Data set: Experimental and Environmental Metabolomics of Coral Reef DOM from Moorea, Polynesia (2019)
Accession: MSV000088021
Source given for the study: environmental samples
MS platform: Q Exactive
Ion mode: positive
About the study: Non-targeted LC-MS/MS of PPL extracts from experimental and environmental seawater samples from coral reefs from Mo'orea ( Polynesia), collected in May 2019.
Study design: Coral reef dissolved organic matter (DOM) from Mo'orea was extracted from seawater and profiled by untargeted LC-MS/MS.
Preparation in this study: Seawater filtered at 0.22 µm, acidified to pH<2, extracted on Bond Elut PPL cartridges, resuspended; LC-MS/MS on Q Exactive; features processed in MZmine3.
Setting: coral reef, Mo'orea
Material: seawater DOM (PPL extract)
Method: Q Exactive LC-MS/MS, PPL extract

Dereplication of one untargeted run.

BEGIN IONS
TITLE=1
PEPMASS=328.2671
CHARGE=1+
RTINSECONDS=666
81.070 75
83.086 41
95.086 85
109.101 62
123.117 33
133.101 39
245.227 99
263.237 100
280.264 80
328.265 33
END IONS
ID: Best ion formula, uncertain: C19H38NOS+. This ion alone may not settle the call.
Peaks: m/z 328.265 C19H38NOS+ (precursor) | m/z 280.264 C18H34NO+ | m/z 263.237 C18H31O+ | m/z 245.227 C18H29+ | m/z 133.101 C10H13+ | m/z 123.117 C9H15+ | m/z 109.101 C8H13+ | m/z 95.086 C7H11+ | m/z 83.086 C6H11+ | m/z 81.070 C6H9+

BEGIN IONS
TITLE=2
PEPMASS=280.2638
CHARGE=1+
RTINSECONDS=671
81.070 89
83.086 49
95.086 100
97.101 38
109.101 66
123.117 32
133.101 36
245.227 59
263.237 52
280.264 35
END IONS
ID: Ion formula C18H34NO+; adduct and structure open.
Peaks: m/z 280.264 C18H34NO+ (precursor) | m/z 263.237 C18H31O+ | m/z 245.227 C18H29+ | m/z 133.101 C10H13+ | m/z 123.117 C9H15+ | m/z 109.101 C8H13+ | m/z 97.101 C7H13+ | m/z 95.086 C7H11+ | m/z 83.086 C6H11+ | m/z 81.070 C6H9+

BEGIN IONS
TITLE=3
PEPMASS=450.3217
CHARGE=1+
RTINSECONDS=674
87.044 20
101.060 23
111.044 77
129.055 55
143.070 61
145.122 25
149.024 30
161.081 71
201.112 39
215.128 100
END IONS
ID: Best ion formula, uncertain: C26H44NO5+.
Peaks: m/z 215.128 C11H19O4+ | m/z 201.112 C10H17O4+ | m/z 161.081 C7H13O4+ | m/z 149.024 C8H5O3+ | m/z 145.122 C8H17O2+ | m/z 143.070 C7H11O3+ | m/z 129.055 C6H9O3+ | m/z 111.044 C6H7O2+ | m/z 101.060 C5H9O2+ | m/z 87.044 C4H7O2+

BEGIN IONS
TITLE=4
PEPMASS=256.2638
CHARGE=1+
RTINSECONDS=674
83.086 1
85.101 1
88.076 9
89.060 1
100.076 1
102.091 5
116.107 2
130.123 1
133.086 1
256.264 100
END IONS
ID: [M+H]+ of C16H33NO. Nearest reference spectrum Palmitamide, CCCCCCCCCCCCCCCC(N)=O; the fit is partial, so an isomer is as likely. Shorthand FA 16:0 amide. The spectrum does not place double bonds or branches.
Peaks: m/z 256.264 C16H34NO+ (precursor) | m/z 130.123 C7H16NO+ | m/z 116.107 C6H14NO+ | m/z 102.091 C5H12NO+ | m/z 100.076 C5H10NO+ | m/z 88.076 C4H10NO+ | m/z 85.101 C6H13+ | m/z 83.086 C6H11+

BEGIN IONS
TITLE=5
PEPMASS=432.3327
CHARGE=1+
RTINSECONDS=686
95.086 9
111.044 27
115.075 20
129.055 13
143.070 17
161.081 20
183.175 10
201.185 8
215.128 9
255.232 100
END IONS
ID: Likely formula C23H42O6 ([M+NH4]+, ion C23H46NO6+).
Peaks: m/z 255.232 C16H31O2+ | m/z 215.128 C11H19O4+ | m/z 201.185 C12H25O2+ | m/z 183.175 C12H23O+ | m/z 161.081 C7H13O4+ | m/z 143.070 C7H11O3+ | m/z 129.055 C6H9O3+ | m/z 115.075 C6H11O2+ | m/z 111.044 C6H7O2+ | m/z 95.086 C7H11+

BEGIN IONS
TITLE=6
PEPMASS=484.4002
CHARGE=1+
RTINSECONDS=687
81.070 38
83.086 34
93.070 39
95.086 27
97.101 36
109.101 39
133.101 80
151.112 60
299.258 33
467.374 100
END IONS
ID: Likely formula C28H50O5 ([M+NH4]+, ion C28H54NO5+). Likely class: Fatty Acyls.
Peaks: m/z 467.374 C28H51O5+ | m/z 299.258 C18H35O3+ | m/z 151.112 C10H15O+ | m/z 133.101 C10H13+ | m/z 109.101 C8H13+ | m/z 97.101 C7H13+ | m/z 95.086 C7H11+ | m/z 93.070 C7H9+ | m/z 83.086 C6H11+ | m/z 81.070 C6H9+

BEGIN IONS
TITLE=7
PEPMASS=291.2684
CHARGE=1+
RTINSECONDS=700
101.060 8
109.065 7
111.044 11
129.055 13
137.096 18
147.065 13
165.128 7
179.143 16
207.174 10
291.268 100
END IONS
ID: Ion formula C20H35O+; adduct and structure open.
Peaks: m/z 291.268 C20H35O+ (precursor) | m/z 207.174 C14H23O+ | m/z 179.143 C12H19O+ | m/z 165.128 C11H17O+ | m/z 137.096 C9H13O+ | m/z 109.065 C7H9O+

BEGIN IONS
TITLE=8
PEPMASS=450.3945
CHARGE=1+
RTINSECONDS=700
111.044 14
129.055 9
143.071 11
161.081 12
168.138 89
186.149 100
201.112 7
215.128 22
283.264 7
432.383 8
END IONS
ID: Ion formula C28H52NO3+; adduct and structure open.
Peaks: m/z 432.383 C28H50NO2+ | m/z 283.264 C18H35O2+ | m/z 186.149 C10H20NO2+ | m/z 168.138 C10H18NO+ | m/z 143.071 C7H11O3+ | m/z 129.055 C6H9O3+ | m/z 111.044 C6H7O2+

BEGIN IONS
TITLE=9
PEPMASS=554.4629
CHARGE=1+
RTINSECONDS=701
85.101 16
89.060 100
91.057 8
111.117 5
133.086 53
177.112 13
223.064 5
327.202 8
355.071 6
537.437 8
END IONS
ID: Likely formula C29H60O8 ([M+NH4]+, ion C29H64NO8+). Likely class: Organooxygen compounds.
Structure candidates for C29H60O8 [M+NH4]+, most likely first: CCCCCCCCCCCCCCCOCCOCCOCCOCCOCCOCCOCCO 0.42 | not listed 0.58
Peaks: m/z 537.437 C29H61O8+ | m/z 327.202 C14H31O8+ | m/z 111.117 C8H15+ | m/z 85.101 C6H13+

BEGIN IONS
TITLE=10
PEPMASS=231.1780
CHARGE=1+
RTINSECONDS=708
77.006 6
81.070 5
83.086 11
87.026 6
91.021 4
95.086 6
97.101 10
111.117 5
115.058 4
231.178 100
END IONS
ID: Likely formula C13H26OS ([M+H]+, ion C13H27OS+).
Peaks: m/z 231.178 C13H27OS+ (precursor) | m/z 115.058 C6H11S+ | m/z 111.117 C8H15+ | m/z 97.101 C7H13+ | m/z 95.086 C7H11+ | m/z 91.021 C3H7OS+ | m/z 87.026 C4H7S+ | m/z 83.086 C6H11+ | m/z 81.070 C6H9+ | m/z 77.006 C2H5OS+

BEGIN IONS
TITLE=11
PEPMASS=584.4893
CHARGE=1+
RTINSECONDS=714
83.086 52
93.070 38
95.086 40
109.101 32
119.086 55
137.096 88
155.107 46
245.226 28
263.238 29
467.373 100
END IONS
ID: Likely formula C34H62O6 ([M+NH4]+, ion C34H66NO6+).
Peaks: m/z 467.373 C28H51O5+ | m/z 263.238 C18H31O+ | m/z 245.226 C18H29+ | m/z 155.107 C9H15O2+ | m/z 137.096 C9H13O+ | m/z 119.086 C9H11+ | m/z 109.101 C8H13+ | m/z 95.086 C7H11+ | m/z 93.070 C7H9+ | m/z 83.086 C6H11+

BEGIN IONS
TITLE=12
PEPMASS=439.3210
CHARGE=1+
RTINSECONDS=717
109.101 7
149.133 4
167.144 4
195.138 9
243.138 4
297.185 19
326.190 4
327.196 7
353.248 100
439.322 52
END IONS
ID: Ion formula C29H43O3+; adduct and structure open.
Peaks: m/z 439.322 C29H43O3+ (precursor) | m/z 353.248 C24H33O2+ | m/z 327.196 C21H27O3+ | m/z 297.185 C20H25O2+ | m/z 243.138 C16H19O2+ | m/z 195.138 C12H19O2+ | m/z 109.101 C8H13+
